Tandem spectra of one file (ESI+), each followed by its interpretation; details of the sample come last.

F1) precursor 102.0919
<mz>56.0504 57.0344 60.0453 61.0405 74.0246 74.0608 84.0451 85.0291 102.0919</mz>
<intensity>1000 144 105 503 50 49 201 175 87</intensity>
<annotation>"C3H6N+ (loss of C2H6O)" "C3H5O+ (loss of C2H7N)" "C2H6NO+ (loss of C3H6)" "" "" "C3H8NO+ (loss of C2H4)" "" "" "C5H12NO+ precursor"</annotation>
Which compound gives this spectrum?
The ion is C5H12NO+. Confidence 1.00. Retention 0.8 min.

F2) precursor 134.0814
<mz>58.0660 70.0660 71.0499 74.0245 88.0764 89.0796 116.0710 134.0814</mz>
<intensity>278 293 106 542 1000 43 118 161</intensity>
<annotation>"C3H8N+ (loss of C2H4O3)" "C4H8N+ (loss of CH2O2 + H2O)" "C4H7O+ (loss of CH5NO2)" "C2H4NO2+ (loss of C3H8O)" "C4H10NO+ (loss of CH2O2)" "" "C5H10NO2+ (loss of H2O)" "C5H12NO3+ precursor"</annotation>
Annotation?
Likely formula C5H11NO3 ([M+H]+, ion C5H12NO3+). Likely class: Carboxylic acids and derivatives. Confidence 0.97. Retention 0.8 min.
Chance of each structure for C5H11NO3 [M+H]+: 2-amino-4-hydroxypentanoic acid, CC(O)CC(N)C(=O)O: 0.13; CCC(O)C(N)C(=O)O: 0.04; 2-Amino-4-hydroxy-3-methylbutanoic acid, CC(CO)C(N)C(=O)O: 0.04; NC(CCCO)C(=O)O: 0.04; something else: 0.75

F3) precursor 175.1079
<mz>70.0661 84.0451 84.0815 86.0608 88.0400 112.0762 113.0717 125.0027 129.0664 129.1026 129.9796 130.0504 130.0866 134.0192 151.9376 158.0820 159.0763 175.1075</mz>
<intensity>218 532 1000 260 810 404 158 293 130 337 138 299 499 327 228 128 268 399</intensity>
<annotation>"C4H8N+ (loss of C3H7NO3)" "C4H6NO+ (loss of C3H9NO2)" "C5H10N+ (loss of C2H5NO3)" "C4H8NO+ (loss of C3H7NO2)" "C3H6NO2+ (loss of C4H9NO)" "C6H10NO+ (loss of CH5NO2)" "C5H9N2O+ (loss of C2H6O2)" "" "C5H9N2O2+ (loss of C2H6O)" "C6H13N2O+ (loss of CH2O2)" "" "C5H8NO3+ (loss of C2H7N)" "C6H12NO2+ (loss of CH3NO)" "" "" "C7H12NO3+ (loss of NH3)" "C6H11N2O3+ (loss of CH4)" "C7H15N2O3+ precursor"</annotation>
Identity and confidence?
Likely formula C7H14N2O3 ([M+H]+, ion C7H15N2O3+). Confidence 0.82. Retention 0.9 min.
Chance of each structure for C7H14N2O3 [M+H]+: N2-Formyl Lysine, NCCCCC(NC=O)C(=O)O: 0.07; Theanine, CCNC(=O)CCC(N)C(=O)O: 0.04; something else: 0.89

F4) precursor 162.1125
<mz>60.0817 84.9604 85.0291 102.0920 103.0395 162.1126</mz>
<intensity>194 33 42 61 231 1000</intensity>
<annotation>"C3H10N+ (loss of C4H6O3)" "" "C4H5O2+ (loss of C3H11NO)" "C5H12NO+ (loss of C2H4O2)" "C4H7O3+ (loss of C3H9N)" "C7H16NO3+ precursor"</annotation>
What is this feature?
The ion is C7H16NO3+. Confidence 1.00. Retention 0.9 min.

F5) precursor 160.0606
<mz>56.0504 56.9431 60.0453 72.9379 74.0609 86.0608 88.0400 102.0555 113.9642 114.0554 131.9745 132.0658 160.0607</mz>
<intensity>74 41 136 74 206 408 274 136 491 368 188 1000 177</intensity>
<annotation>"C3H6N+ (loss of C3H4O4)" "" "C2H6NO+ (loss of C4H4O3)" "" "C3H8NO+ (loss of C3H2O3)" "C4H8NO+ (loss of C2H2O3)" "C3H6NO2+ (loss of C3H4O2)" "C4H8NO2+ (loss of C2H2O2)" "" "C5H8NO2+ (loss of CH2O2)" "" "C5H10NO3+ (loss of CO)" "C6H10NO4+ precursor"</annotation>
What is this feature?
The ion is C6H10NO4+. Likely class: Carboxylic acids and derivatives. Confidence 0.99. Retention 1.0 min.
Chance of each structure: N-(2-hydroxyethyl)iminodiacetic acid, O=C(O)CN(CCO)CC(=O)O as [M+H-H2O]+: 0.30; 2-[(2-oxooxolan-3-yl)amino]acetic acid, O=C(O)CNC1CCOC1=O as [M+H]+: 0.04; 2-(2-oxomorpholin-4-yl)acetic acid, O=C(O)CN1CCOC(=O)C1 as [M+H]+: 0.04; something else: 0.62

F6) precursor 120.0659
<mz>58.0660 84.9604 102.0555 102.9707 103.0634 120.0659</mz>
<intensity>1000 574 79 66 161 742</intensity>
<annotation>"C3H8N+ (loss of CH2O3)" "" "C4H8NO2+ (loss of H2O)" "" "" "C4H10NO3+ precursor"</annotation>
Identity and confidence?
The ion is C4H10NO3+. Likely class: Carboxylic acids and derivatives. Confidence 1.00. Retention 1.0 min.
Chance of each structure for C4H9NO3 [M+H]+: 2-hydroxy-N,N-dimethyl-2-oxoethanamine oxide, C[N+](C)([O-])CC(=O)O (in silico): 0.07; 2-[hydroxy(methyl)amino]propanoic acid, CC(C(=O)O)N(C)O (in silico): 0.04; something else: 0.89

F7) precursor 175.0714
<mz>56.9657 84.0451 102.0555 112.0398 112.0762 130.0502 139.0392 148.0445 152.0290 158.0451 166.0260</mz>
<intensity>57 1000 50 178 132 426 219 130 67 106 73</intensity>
<annotation>"" "C4H6NO+ (loss of C2H5NO3)" "C4H8NO2+ (loss of C2H3NO2)" "C5H6NO2+ (loss of CH5NO2)" "" "C5H8NO3+ (loss of CH3NO)" "" "" "" "C6H8NO4+ (loss of NH3)" ""</annotation>
What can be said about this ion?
The ion is C6H11N2O4+. Likely class: Carboxylic acids and derivatives. Confidence 1.00. Retention 1.1 min.

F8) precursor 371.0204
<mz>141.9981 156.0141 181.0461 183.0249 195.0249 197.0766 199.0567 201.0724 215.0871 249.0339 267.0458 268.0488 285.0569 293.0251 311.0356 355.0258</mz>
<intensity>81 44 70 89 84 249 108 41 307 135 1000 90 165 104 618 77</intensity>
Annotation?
No annotation. Retention 1.3 min.

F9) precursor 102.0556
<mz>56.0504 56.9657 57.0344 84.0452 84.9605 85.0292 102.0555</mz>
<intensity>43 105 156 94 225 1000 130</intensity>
<annotation>"C3H6N+ (loss of CH2O2)" "" "C3H5O+ (loss of CH3NO)" "C4H6NO+ (loss of H2O)" "" "C4H5O2+ (loss of NH3)" "C4H8NO2+ precursor"</annotation>
What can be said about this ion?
The ion is C4H8NO2+. Confidence 0.92. Retention 1.4 min.

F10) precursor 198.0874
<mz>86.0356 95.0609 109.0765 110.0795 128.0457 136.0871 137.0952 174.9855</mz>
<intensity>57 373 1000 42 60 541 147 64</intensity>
<annotation>"" "C5H7N2+ (loss of C3H5NO3)" "C6H9N2+ (loss of C2H3NO3)" "" "C4H6N3O2+ (loss of C4H6O)" "C7H10N3+ (loss of CH2O3)" "C7H11N3+•" ""</annotation>
Annotation?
Likely formula C8H11N3O3 ([M+H]+, ion C8H12N3O3+). Confidence 0.92. Retention 1.4 min.

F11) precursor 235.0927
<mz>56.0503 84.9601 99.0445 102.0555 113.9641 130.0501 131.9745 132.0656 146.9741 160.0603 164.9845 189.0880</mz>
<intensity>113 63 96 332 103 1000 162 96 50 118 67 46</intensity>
<annotation>"C3H6N+ (loss of C5H9NO6)" "" "C5H7O2+ (loss of C3H8N2O4)" "C4H8NO2+ (loss of C4H7NO4)" "" "C5H8NO3+ (loss of C3H7NO3)" "" "C5H10NO3+ (loss of C3H5NO3)" "" "C6H10NO4+ (loss of C2H5NO2)" "" "C7H13N2O4+ (loss of CH2O2)"</annotation>
Annotation?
Likely formula C8H14N2O6 ([M+H]+, ion C8H15N2O6+). Likely class: Carboxylic acids and derivatives. Confidence 0.94. Retention 1.4 min.
Chance of each structure for C8H14N2O6 [M+H]+: Ethylenediaminetriacetic acid, O=C(O)CNCCN(CC(=O)O)CC(=O)O: 0.32; NC(CCC(=O)NC(CO)C(=O)O)C(=O)O: 0.06; something else: 0.62

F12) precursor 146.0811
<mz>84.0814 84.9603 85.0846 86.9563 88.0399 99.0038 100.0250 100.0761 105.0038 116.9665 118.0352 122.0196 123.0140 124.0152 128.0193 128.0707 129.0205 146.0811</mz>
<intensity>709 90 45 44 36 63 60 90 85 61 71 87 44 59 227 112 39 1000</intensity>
<annotation>"C5H10N+ (loss of CH2O3)" "" "" "" "C3H6NO2+ (loss of C3H6O)" "" "" "C5H10NO+ (loss of CH2O2)" "" "" "" "" "" "" "" "C6H10NO2+ (loss of H2O)" "" "C6H12NO3+ precursor"</annotation>
Annotation?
The ion is C6H12NO3+. Confidence 0.99. Retention 1.5 min.

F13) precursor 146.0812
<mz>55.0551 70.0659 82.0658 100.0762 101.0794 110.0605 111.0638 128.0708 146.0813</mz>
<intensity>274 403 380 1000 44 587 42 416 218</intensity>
<annotation>"C4H7+ (loss of C2H5NO3)" "C4H8N+ (loss of C2H4O3)" "C5H8N+ (loss of CH2O2 + H2O)" "C5H10NO+ (loss of CH2O2)" "" "C6H8NO+ (loss of 2 H2O)" "" "C6H10NO2+ (loss of H2O)" "C6H12NO3+ precursor"</annotation>
Annotation?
Likely formula C6H11NO3 ([M+H]+, ion C6H12NO3+). Confidence 0.96. Retention 1.9 min.

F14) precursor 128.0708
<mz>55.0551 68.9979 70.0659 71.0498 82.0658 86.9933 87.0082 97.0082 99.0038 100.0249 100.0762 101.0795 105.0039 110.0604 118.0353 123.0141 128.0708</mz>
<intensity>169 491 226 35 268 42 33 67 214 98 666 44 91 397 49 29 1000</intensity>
<annotation>"C4H7+ (loss of C2H3NO2)" "C3HO2+ (loss of C3H9N)" "C4H8N+ (loss of C2H2O2)" "C4H7O+ (loss of C2H3NO)" "C5H8N+ (loss of CH2O2)" "" "" "" "" "" "C5H10NO+ (loss of CO)" "" "" "C6H8NO+ (loss of H2O)" "" "" "C6H10NO2+ precursor"</annotation>
What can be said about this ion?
The ion is C6H10NO2+. Possibly formed in the source. Confidence 1.00. Retention 1.9 min.

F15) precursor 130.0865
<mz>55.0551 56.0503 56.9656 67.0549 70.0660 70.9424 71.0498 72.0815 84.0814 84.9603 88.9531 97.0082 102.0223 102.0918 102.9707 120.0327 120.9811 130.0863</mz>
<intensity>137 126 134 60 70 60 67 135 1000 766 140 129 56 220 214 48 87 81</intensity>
<annotation>"C4H7+ (loss of C2H5NO2)" "C3H6N+ (loss of C3H6O2)" "" "C5H7+ (loss of CH5NO2)" "C4H8N+ (loss of C2H4O2)" "" "C4H7O+ (loss of C2H5NO)" "C4H10N+ (loss of C2H2O2)" "C5H10N+ (loss of CH2O2)" "" "" "" "" "C5H12NO+ (loss of CO)" "" "" "" "C6H12NO2+ precursor"</annotation>
What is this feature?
The ion is C6H12NO2+. Possibly formed in the source. Confidence 0.92. Retention 2.5 min.

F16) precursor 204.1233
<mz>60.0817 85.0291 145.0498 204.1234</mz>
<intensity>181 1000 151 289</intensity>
<annotation>"C3H10N+ protonated trimethylamine" "C4H5O2+ acylcarnitine marker" "C6H9O4+ (loss of C3H9N)" "C9H18NO4+ precursor"</annotation>
Annotation?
Acetylcarnitine, C9H18NO4, [M]+, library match (level 2). SMILES CC(=O)OC(CC(=O)O)C[N+](C)(C)C Shorthand CAR 2:0. (Fatty Acyls). Retention 3.5 min.

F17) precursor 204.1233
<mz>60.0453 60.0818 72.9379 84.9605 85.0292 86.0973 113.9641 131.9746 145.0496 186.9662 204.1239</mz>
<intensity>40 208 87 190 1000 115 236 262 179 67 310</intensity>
<annotation>"C2H6NO+ (loss of C7H12O3)" "C3H10N+ (loss of C6H8O4)" "" "" "C4H5O2+ (loss of C5H13NO2)" "C5H12N+ (loss of C4H6O4)" "" "" "C6H9O4+ (loss of C3H9N)" "" "C9H18NO4+ precursor"</annotation>
What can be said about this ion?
The ion is C9H18NO4+. Confidence 0.98. Retention 3.9 min.

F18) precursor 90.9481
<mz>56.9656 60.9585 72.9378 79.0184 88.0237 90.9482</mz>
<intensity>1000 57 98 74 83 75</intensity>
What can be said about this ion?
No annotation. Retention 5.3 min.

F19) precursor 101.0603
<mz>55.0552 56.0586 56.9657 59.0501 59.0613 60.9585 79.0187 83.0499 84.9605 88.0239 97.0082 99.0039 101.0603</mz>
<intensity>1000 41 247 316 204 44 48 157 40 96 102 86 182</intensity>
<annotation>"C4H7+ (loss of CH2O2)" "" "" "C3H7O+ (loss of C2H2O)" "" "" "" "C5H7O+ (loss of H2O)" "" "" "" "" "C5H9O2+ precursor"</annotation>
What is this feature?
Likely formula C5H8O2 ([M+H]+, ion C5H9O2+). Confidence 0.91. Retention 5.6 min.
Chance of each structure for C5H8O2 [M+H]+: Acetylacetone, CC(=O)CC(C)=O: 0.34; Gamma-Valerolactone, CC1CCC(=O)O1: 0.04; 3,3-Dimethylacrylic acid, CC(C)=CC(=O)O: 0.04; Glutaraldehyde, O=CCCCC=O: 0.04; Tiglic acid, CC=C(C)C(=O)O: 0.03; something else: 0.51

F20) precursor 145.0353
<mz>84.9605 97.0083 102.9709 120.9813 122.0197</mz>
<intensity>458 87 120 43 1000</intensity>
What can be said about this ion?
No confident match or formula. Retention 6.5 min.

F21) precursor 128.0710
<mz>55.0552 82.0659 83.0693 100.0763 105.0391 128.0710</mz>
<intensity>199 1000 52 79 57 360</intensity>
<annotation>"C4H7+ (loss of C2H3NO2)" "C5H8N+ (loss of CH2O2)" "" "C5H10NO+ (loss of CO)" "" "C6H10NO2+ precursor"</annotation>
What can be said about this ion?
The ion is C6H10NO2+. Confidence 1.00. Retention 6.5 min.
Chance of each structure: O=C(O)C1=NCCCC1 as [M+H]+: 0.31; Isoguvacine, O=C(O)C1=CCNCC1 as [M+H]+: 0.07; O=C(O)C1CCC(O)CN1 as [M+H-H2O]+: 0.04; 4-Methylene-proline, C=C1CNC(C(=O)O)C1 as [M+H]+: 0.04; something else: 0.54

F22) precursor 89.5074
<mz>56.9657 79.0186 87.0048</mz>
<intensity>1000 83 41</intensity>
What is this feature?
Unknown. Retention 6.6 min.

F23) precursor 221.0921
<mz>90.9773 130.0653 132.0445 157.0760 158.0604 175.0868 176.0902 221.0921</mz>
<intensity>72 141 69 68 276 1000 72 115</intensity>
<annotation>"" "C9H8N+ (loss of C2H5NO3)" "C8H6NO+ (loss of C3H7NO2)" "C10H9N2+ (loss of CH2O2 + H2O)" "C10H8NO+ (loss of CH5NO2)" "C10H11N2O+ (loss of CH2O2)" "" "C11H13N2O3+ precursor"</annotation>
Identity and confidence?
Likely formula C11H12N2O3 ([M+H]+, ion C11H13N2O3+). Likely class: Indoles and derivatives. Confidence 0.96. Retention 6.7 min.
Chance of each structure for C11H12N2O3 [M+H]+: Oxindolylalanine, NC(CC1C(=O)Nc2ccccc21)C(=O)O: 0.41; O=C(O)C1CC2c3ccccc3NOC2N1: 0.04; 2-(3-amino-2-oxo-3,4-dihydro-1H-quinolin-4-yl)acetic acid, NC1C(=O)Nc2ccccc2C1CC(=O)O: 0.04; O=C(O)C1CC2(O)c3ccccc3NC2N1: 0.03; something else: 0.48

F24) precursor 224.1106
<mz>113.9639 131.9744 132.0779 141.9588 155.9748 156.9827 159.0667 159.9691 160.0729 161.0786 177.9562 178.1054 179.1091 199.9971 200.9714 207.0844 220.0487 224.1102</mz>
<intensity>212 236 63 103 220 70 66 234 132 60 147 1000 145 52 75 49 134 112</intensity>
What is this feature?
No annotation. Retention 6.7 min.

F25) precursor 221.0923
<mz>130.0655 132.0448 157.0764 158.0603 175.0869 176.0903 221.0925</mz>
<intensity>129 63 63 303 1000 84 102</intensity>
<annotation>"C9H8N+ (loss of C2H5NO3)" "C8H6NO+ (loss of C3H7NO2)" "C10H9N2+ (loss of CH2O2 + H2O)" "C10H8NO+ (loss of CH5NO2)" "C10H11N2O+ (loss of CH2O2)" "" "C11H13N2O3+ precursor"</annotation>
What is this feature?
Likely formula C11H12N2O3 ([M+H]+, ion C11H13N2O3+). Likely class: Indoles and derivatives. Confidence 0.96. Retention 6.9 min.
Chance of each structure for C11H12N2O3 [M+H]+: Oxindolylalanine, NC(CC1C(=O)Nc2ccccc21)C(=O)O: 0.41; O=C(O)C1CC2c3ccccc3NOC2N1: 0.04; 2-(3-amino-2-oxo-3,4-dihydro-1H-quinolin-4-yl)acetic acid, NC1C(=O)Nc2ccccc2C1CC(=O)O: 0.04; O=C(O)C1CC2(O)c3ccccc3NC2N1: 0.03; something else: 0.48

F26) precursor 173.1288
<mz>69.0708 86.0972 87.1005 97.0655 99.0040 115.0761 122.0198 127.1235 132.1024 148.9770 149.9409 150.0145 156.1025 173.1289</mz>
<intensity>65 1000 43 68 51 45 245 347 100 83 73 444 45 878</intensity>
<annotation>"C5H9+ (loss of C3H8N2O2)" "C5H12N+ (loss of C3H5NO2)" "" "C6H9O+ (loss of C2H8N2O)" "" "C6H11O2+ (loss of C2H6N2)" "" "C7H15N2+ (loss of CH2O2)" "C6H14NO2+ (loss of C2H3N)" "" "" "" "C8H14NO2+ (loss of NH3)" "C8H17N2O2+ precursor"</annotation>
Best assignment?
Likely formula C8H16N2O2 ([M+H]+, ion C8H17N2O2+). Likely class: Carboxylic acids and derivatives. Confidence 0.97. Retention 6.9 min.

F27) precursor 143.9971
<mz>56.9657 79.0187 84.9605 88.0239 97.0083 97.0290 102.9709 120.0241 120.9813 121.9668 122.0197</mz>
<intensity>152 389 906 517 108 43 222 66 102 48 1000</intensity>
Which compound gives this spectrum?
No annotation. Retention 6.9 min.

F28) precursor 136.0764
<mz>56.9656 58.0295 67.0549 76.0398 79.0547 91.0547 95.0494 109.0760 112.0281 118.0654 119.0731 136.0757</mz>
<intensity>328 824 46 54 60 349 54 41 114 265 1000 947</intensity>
<annotation>"" "C2H4NO+ (loss of C6H6)" "C5H7+ (loss of C3H3NO)" "" "C6H7+ (loss of C2H3NO)" "C7H7+ (loss of CH3NO)" "C6H7O+ (loss of C2H3N)" "" "" "C8H8N+ (loss of H2O)" "C8H9N+•" "C8H10NO+ precursor"</annotation>
What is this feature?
The ion is C8H10NO+. Possibly formed in the source. Confidence 1.00. Retention 7.0 min.

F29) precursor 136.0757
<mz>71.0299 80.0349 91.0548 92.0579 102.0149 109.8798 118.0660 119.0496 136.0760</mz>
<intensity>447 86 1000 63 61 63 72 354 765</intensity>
<annotation>"" "" "C7H7+ (loss of CH3NO)" "" "" "" "C8H8N+ (loss of H2O)" "C8H7O+ (loss of NH3)" "C8H10NO+ precursor"</annotation>
Best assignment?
The ion is C8H10NO+. Confidence 1.00. Retention 7.5 min.

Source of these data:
Species: Equus caballus
Health: equine metabolic syndrome (EMS treated group)
Method: dd-MS2 acquisition
Material: blood plasma
Data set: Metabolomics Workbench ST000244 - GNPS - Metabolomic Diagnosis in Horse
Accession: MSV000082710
